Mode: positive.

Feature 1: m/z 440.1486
76.0238 | 3
84.0467 | 3
105.0707 | 10 [C8H9+]
110.0706 | 6 [C5H8N3+]
116.0176 | 4
120.0807 | 4 [C8H10N+]
130.0500 | 9 [C5H8NO3+]
133.0647 | 100 [C9H9O+]
134.0685 | 9
144.0109 | 8 [C5H6NO2S+]
162.0212 | 19
163.0241 | 3
179.0490 | 29
181.0490 | 3
233.0571 | 13
245.0548 | 3
291.0661 | 3
308.0916 | 13
-> Likely formula C19H25N3O7S ([M+H]+, ion C19H26N3O7S+). Confidence 0.98. It comes off at 205 s.
Ranked candidates for C19H25N3O7S [M+H]+: O=C(O)CNC(=O)C(CS)NC(=O)CCC(NCC=Cc1ccc(O)cc1)C(=O)O (in silico): 0.18 | NC(CCC(=O)NC(CSC(CC=O)c1ccccc1)C(=O)NCC(=O)O)C(=O)O: 0.13 | NC(CCC(=O)NC(CSCC=Cc1ccc(O)cc1)C(=O)NCC(=O)O)C(=O)O: 0.09 | none of these: 0.60

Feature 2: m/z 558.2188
85.0305 | 1
121.0286 | 100 [C7H5O2+]
122.0319 | 9
127.0385 | 5 [C6H7O3+]
130.0861 | 10 [C6H12NO2+]
136.0758 | 2
137.0613 | 2
139.0379 | 2
145.0507 | 2
204.1008 | 1
232.0938 | 2
250.1069 | 12 [C13H16NO4+]
251.1113 | 2
265.0720 | 4
283.0816 | 13 [C13H15O7+]
284.0814 | 2
412.1594 | 37 [C19H26NO9+]
413.1634 | 7
-> Composition C25H36NO13+; not identified further. Confidence 0.98. It comes off at 200 s.

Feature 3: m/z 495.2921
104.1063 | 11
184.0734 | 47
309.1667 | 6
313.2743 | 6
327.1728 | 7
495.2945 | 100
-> No confident match or formula. It comes off at 431 s.

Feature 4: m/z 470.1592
76.0224 | 2
103.0543 | 10 [C8H7+]
130.0510 | 3
131.0485 | 100 [C9H7O+]
132.0518 | 10
136.0775 | 2
144.0127 | 3
162.0212 | 8
163.0750 | 24 [C10H11O2+]
164.0789 | 4
179.0488 | 16
180.0506 | 2
215.1389 | 2
229.1544 | 6 [C11H21N2O3+]
233.0595 | 8
245.0592 | 3
291.0667 | 2
308.0923 | 10
-> Likely formula C20H27N3O8S ([M+H]+, ion C20H28N3O8S+). Class: Carboxylic acids and derivatives. Confidence 0.98. It comes off at 213 s.
Ranked candidates for C20H27N3O8S [M+H]+: COc1cc(C=CCSCC(NC(=O)CCC(N)C(=O)O)C(=O)NCC(=O)O)ccc1O: 0.23 | COc1cc(C=CCNC(CCC(=O)NC(CS)C(=O)NCC(=O)O)C(=O)O)ccc1O (in silico): 0.05 | none of these: 0.72

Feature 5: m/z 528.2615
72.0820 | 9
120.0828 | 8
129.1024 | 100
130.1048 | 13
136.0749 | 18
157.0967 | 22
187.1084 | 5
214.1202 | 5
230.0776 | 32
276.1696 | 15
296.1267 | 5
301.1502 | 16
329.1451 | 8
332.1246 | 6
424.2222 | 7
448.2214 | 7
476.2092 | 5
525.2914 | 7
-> No annotation. It comes off at 227 s.

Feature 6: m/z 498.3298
70.0664 | 7
86.0971 | 11 [C5H12N+]
105.0709 | 2
143.1163 | 13
144.1239 | 2
145.1026 | 2
171.1127 | 10 [C8H15N2O2+]
173.0961 | 6 [C12H13O+]
187.1115 | 5 [C13H15O+]
215.1385 | 100 [C10H19N2O3+]
216.1433 | 17
217.1445 | 2
229.1537 | 12
269.1535 | 4
284.1923 | 2
297.1559 | 2
328.2262 | 3
455.2179 | 2
-> Composition C24H44N5O6+; not identified further. Confidence 0.91. It comes off at 251 s.

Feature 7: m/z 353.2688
81.0709 | 45
93.0704 | 43 [C7H9+]
95.0862 | 68 [C7H11+]
107.0859 | 45 [C8H11+]
109.1013 | 56 [C8H13+]
119.0857 | 27 [C9H11+]
121.1012 | 54 [C9H13+]
123.1164 | 27 [C9H15+]
131.0857 | 36 [C10H11+]
133.1009 | 31 [C10H13+]
135.1167 | 65 [C10H15+]
145.1006 | 33 [C11H13+]
147.1167 | 25 [C11H15+]
149.1325 | 46 [C11H17+]
159.1171 | 28 [C12H15+]
173.1330 | 27 [C13H17+]
243.2098 | 29 [C18H27+]
261.2210 | 100 [C18H29O+ (loss of C3H8O3)]
-> Lipid MG 18:3 (C21H36O4, [M+H]+); chains and positions are not fixed. Confidence 0.93. It comes off at 460 s.

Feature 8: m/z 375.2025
86.0973 | 14 [C5H12N+]
110.0703 | 2
120.0804 | 18 [C8H10N+]
121.0835 | 4
129.1022 | 3
130.0653 | 3
132.0804 | 5 [C9H10N+]
143.1188 | 33 [C7H15N2O+]
144.0797 | 6
144.1213 | 4
146.0585 | 26 [C7H6N4+•]
147.0625 | 4
159.0929 | 19
188.0706 | 100 [C11H10NO2+]
189.0731 | 10
205.0959 | 10
216.1219 | 3
231.1101 | 3
-> Likely formula C19H26N4O4 ([M+H]+, ion C19H27N4O4+). Confidence 0.99. It comes off at 235 s.
Ranked candidates for C19H26N4O4 [M+H]+: CC(C)CC(NC(=O)CN)C(=O)NC(Cc1c[nH]c2ccccc12)C(=O)O: 0.07 | CCC(C)C(NC(=O)CN)C(=O)NC(Cc1c[nH]c2ccccc12)C(=O)O: 0.04 | none of these: 0.89

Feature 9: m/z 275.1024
110.0759 | 2
129.0987 | 3
130.0623 | 4
142.0638 | 11
144.0747 | 3
170.0601 | 100 [C11H8NO+]
171.0631 | 10
202.0865 | 10 [C12H12NO2+ (loss of C2H3NO2)]
203.0882 | 3
-> Likely formula C14H14N2O4 ([M+H]+, ion C14H15N2O4+). Confidence 0.97. It comes off at 198 s.
Ranked candidates for C14H14N2O4 [M+H]+: COC(=O)C1NC(C(=O)O)Cc2c1[nH]c1ccccc21 (in silico): 0.19 | none of these: 0.81

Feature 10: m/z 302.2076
81.0714 | 3
86.0972 | 57 [C5H12N+]
87.1009 | 5
99.0449 | 3
102.0913 | 18 [C5H12NO+]
115.0391 | 3
123.1163 | 12 [C9H15+]
128.1078 | 2
132.1028 | 6 [C6H14NO2+]
143.1177 | 100 [C7H15N2O+]
144.1219 | 8
145.0496 | 10 [C6H9O4+]
159.0648 | 6 [C7H11O4+]
171.1131 | 4
193.1362 | 3
202.1070 | 16 [C9H16NO4+]
203.1087 | 2
216.1245 | 9
-> Likely formula C14H27N3O4 ([M+H]+, ion C14H28N3O4+). Confidence 0.98. It comes off at 215 s.

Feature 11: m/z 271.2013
84.0801 | 4
86.0970 | 11 [C5H12N+]
102.0554 | 4 [C4H8NO2+]
112.0828 | 3
112.1119 | 48 [C7H14N+]
113.1165 | 3
130.1223 | 5 [C7H16NO+]
135.1183 | 4
158.1176 | 100 [C8H16NO2+]
159.1214 | 7
-> Likely formula C14H26N2O3 ([M+H]+, ion C14H27N2O3+). Class: Carboxylic acids and derivatives. Confidence 0.97. It comes off at 238 s.
Ranked candidates for C14H26N2O3 [M+H]+: CC(C)CC(NC(C)C(=O)NC1CCCC1)C(=O)O: 0.45 | CC(C)CC(NC(C)C(=O)N1CCCCC1)C(=O)O: 0.19 | none of these: 0.36

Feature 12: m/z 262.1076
103.0547 | 48 [C8H7+]
104.0570 | 4
130.0651 | 7 [C9H8N+]
131.0485 | 69 [C9H7O+]
132.0514 | 6
132.0807 | 3
158.0590 | 21
160.0766 | 6 [C10H10NO+]
170.0968 | 6 [C12H12N+ (loss of C2H4O4)]
176.0701 | 22 [C10H10NO2+ (loss of C4H6O2)]
188.0707 | 100 [C11H10NO2+ (loss of C3H6O2)]
188.1084 | 12
189.0733 | 13
198.0920 | 9 [C13H12NO+ (loss of CH2O2 + H2O)]
216.1020 | 63 [C13H14NO2+ (loss of CH2O2)]
217.1061 | 9
226.0863 | 4
244.0960 | 16 [C14H14NO3+ (loss of H2O)]
-> Likely formula C14H15NO4 ([M+H]+, ion C14H16NO4+). Confidence 0.95. It comes off at 275 s.

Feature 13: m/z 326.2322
81.0694 | 5 [C6H9+]
84.0444 | 8 [C4H6NO+]
85.0481 | 7
120.0818 | 18
121.0838 | 10
248.2003 | 16 [C16H26NO+ (loss of C2H6O3)]
266.2120 | 100 [C16H28NO2+ (loss of C2H4O2)]
267.2129 | 16
268.2191 | 5
326.2327 | 37 [C18H32NO4+ (precursor)]
-> Composition C18H32NO4+; not identified further. Confidence 0.95. It comes off at 278 s.

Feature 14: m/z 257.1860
70.0647 | 3
72.0822 | 7
81.0690 | 2
86.0966 | 15 [C5H12N+]
98.0973 | 19 [C6H12N+]
99.0997 | 3
102.0557 | 14 [C4H8NO2+]
112.1125 | 58 [C7H14N+]
113.1161 | 4
116.1056 | 4
120.0826 | 3
130.1235 | 8 [C7H16NO+]
144.1011 | 20 [C7H14NO2+]
145.1056 | 2
158.1179 | 100 [C8H16NO2+ (loss of C5H9NO)]
159.1214 | 2
-> Likely formula C13H24N2O3 ([M+H]+, ion C13H25N2O3+). Class: Carboxylic acids and derivatives. Confidence 0.97. It comes off at 219 s.
Ranked candidates for C13H24N2O3 [M+H]+: CC(C)CC(NC(C)C(=O)N1CCCC1)C(=O)O: 0.45 | none of these: 0.55

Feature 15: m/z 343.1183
253.0892 | 3
281.0803 | 8 [C17H13O4+ (loss of C2H6O2)]
282.0873 | 49
283.0919 | 11
285.0752 | 24 [C16H13O5+ (loss of C3H6O)]
297.0709 | 5
299.0918 | 22 [C17H15O5+ (loss of C2H4O)]
300.0940 | 5
309.0800 | 10
310.0825 | 20 [C18H14O5+•]
311.0914 | 11 [C18H15O5+ (loss of CH4O)]
312.9991 | 3
313.0705 | 100 [C17H13O6+ (loss of C2H6)]
314.0776 | 19 [C17H14O6+•]
327.0858 | 24 [C18H15O6+ (loss of CH4)]
328.0944 | 21 [C18H16O6+•]
329.0982 | 4
343.1189 | 68 [C19H19O6+ (precursor)]
-> Scutellarein tetramethyl ether, COc1ccc(-c2cc(=O)c3c(OC)c(OC)c(OC)cc3o2)cc1 or a close isomer (C19H18O6, [M+H]+). Confidence 0.99. It comes off at 348 s.
Ranked candidates for C19H18O6 [M+H]+: Scutellarein tetramethyl ether, COc1ccc(-c2cc(=O)c3c(OC)c(OC)c(OC)cc3o2)cc1: 0.40 | 2-(4-hydroxy-3-methylphenyl)-5,6,7-trimethoxychromen-4-one, COc1cc2oc(-c3ccc(O)c(C)c3)cc(=O)c2c(OC)c1OC: 0.03 | none of these: 0.57

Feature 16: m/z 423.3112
119.0872 | 6
123.0799 | 27 [C8H11O+]
135.1151 | 4
147.1195 | 4
177.1250 | 5
179.1426 | 100 [C12H19O+]
180.1462 | 11
233.1904 | 5 [C16H25O+]
275.2003 | 10 [C18H27O2+]
293.2115 | 14 [C18H29O3+]
303.2629 | 10
331.2208 | 5
331.2617 | 84 [C22H35O2+ (loss of C3H8O3)]
332.2669 | 15
349.2729 | 32 [C22H37O3+ (loss of C3H6O2)]
350.2784 | 6
367.2436 | 6
423.3107 | 90 [C25H43O5+ (precursor)]
-> Likely formula C25H42O5 ([M+H]+, ion C25H43O5+). Confidence 0.91. It comes off at 435 s.

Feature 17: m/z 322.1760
110.0718 | 5 [C5H8N3+]
116.0704 | 13 [C5H10NO2+]
120.0805 | 100 [C8H10N+]
120.1399 | 4
121.0845 | 10
129.1022 | 5 [C6H13N2O+]
139.0856 | 4
143.0960 | 6
145.0476 | 6
177.1022 | 22 [C10H13N2O+]
-> Likely formula C16H23N3O4 ([M+H]+, ion C16H24N3O4+). Confidence 0.97. It comes off at 191 s.
Ranked candidates for C16H23N3O4 [M+H]+: Gly-Phe-Val, CC(C)C(NC(=O)C(Cc1ccccc1)NC(=O)CN)C(=O)O: 0.10 | none of these: 0.90

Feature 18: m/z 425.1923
116.0714 | 25 [C5H10NO2+]
120.0809 | 19 [C8H10N+]
129.1017 | 13 [C6H13N2O+]
136.0751 | 11 [C8H10NO+]
156.0809 | 11 [C11H10N+]
198.0922 | 15 [C13H12NO+]
202.0869 | 10 [C12H12NO2+]
204.1046 | 9
228.1030 | 16 [C14H14NO2+]
242.1030 | 9 [C11H16NO5+]
246.1140 | 20
263.1356 | 23
264.1214 | 100
265.1259 | 17
341.1512 | 61 [C19H21N2O4+ (loss of CH8O4)]
342.1555 | 15
389.1732 | 62
407.1818 | 20 [C20H27N2O7+ (loss of H2O)]
-> Likely formula C20H28N2O8 ([M+H]+, ion C20H29N2O8+). Confidence 0.96. It comes off at 187 s.
Ranked candidates for C20H28N2O8 [M+H]+: O=C(CNC(Cc1ccccc1)C(=O)N1CCCC1C(=O)O)C(O)C(O)C(O)CO (in silico): 0.19 | O=C(O)C1CCCN1C(=O)C(Cc1ccccc1)NCC1(O)OC(CO)C(O)C1O (in silico): 0.04 | none of these: 0.77

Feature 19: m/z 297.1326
105.0714 | 16
133.0653 | 100 [C9H9O+]
134.0667 | 11
202.1060 | 4
-> Likely formula C15H20O6 ([M+H]+, ion C15H21O6+). Confidence 0.92. It comes off at 361 s.

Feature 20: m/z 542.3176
70.0645 | 4 [C4H8N+]
86.0970 | 54 [C5H12N+]
87.1003 | 6
114.0538 | 3
186.0885 | 3
187.1068 | 3
199.1436 | 7 [C10H19N2O2+]
201.1226 | 3
203.1027 | 100 [C8H15N2O4+]
204.1067 | 11
211.1425 | 3
215.1402 | 4
227.1395 | 52 [C11H19N2O3+]
228.1438 | 6
299.1721 | 5 [C13H23N4O4+]
312.2296 | 6
340.2227 | 6 [C17H30N3O4+]
384.2584 | 3
-> Likely formula C25H43N5O8 ([M+H]+, ion C25H44N5O8+). Confidence 0.93. It comes off at 244 s.

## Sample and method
Source given for the study: food metagenome
Acquired on: maXis
Sample: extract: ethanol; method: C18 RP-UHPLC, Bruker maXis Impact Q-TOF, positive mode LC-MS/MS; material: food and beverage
Study: Global Foodomics dataset 3500
Keywords: food
